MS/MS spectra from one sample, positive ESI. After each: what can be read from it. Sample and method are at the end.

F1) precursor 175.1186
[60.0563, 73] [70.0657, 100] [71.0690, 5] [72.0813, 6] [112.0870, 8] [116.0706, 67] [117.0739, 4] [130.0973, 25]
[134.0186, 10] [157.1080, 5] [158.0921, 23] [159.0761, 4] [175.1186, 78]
The ion is C6H15N4O2+. (p = 1.00). Retention 14 s.
Assigned peaks: 70.0657: C4H8N+ | 72.0813: C4H10N+ | 112.0870: C5H10N3+ | 116.0706: C5H10NO2+ | 130.0973: C5H12N3O+ | 157.1080: C6H13N4O+ | 158.0921: C6H12N3O2+ | 175.1186: C6H15N4O2+ precursor

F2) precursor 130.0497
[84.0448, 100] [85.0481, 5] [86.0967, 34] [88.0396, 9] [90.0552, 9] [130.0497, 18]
The ion is C5H8NO3+. Possibly formed in the source. (p = 1.00). Retention 19 s.
Assigned peaks: 84.0448: C4H6NO+ | 88.0396: C3H6NO2+ | 130.0497: C5H8NO3+ precursor

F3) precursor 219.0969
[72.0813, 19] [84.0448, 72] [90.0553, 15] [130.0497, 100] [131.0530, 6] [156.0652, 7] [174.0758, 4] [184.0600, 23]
Ion C8H15N2O5+, likely [M+H]+ of C8H14N2O5; structure open. (p = 0.95). Retention 18 s.
Chance of each structure for C8H14N2O5 [M+H]+: 0.40 N-lactoylglutamine, CC(O)C(=O)NC(CCC(N)=O)C(=O)O | 0.04 Alanine glutamate, CC(N)C(=O)NC(CCC(=O)O)C(=O)O | 0.56 other
Assigned peaks: 72.0813: C4H10N+ | 84.0448: C4H6NO+ | 90.0553: C3H8NO2+ | 130.0497: C5H8NO3+ | 156.0652: C7H10NO3+ | 174.0758: C7H12NO4+ | 184.0600: C8H10NO4+

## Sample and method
Species: Homo sapiens
Instrument: Q Exactive
Study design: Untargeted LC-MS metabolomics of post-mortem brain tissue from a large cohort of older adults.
Sample: material: brain tissue
Project: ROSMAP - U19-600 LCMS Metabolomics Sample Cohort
Tags: brain
Repository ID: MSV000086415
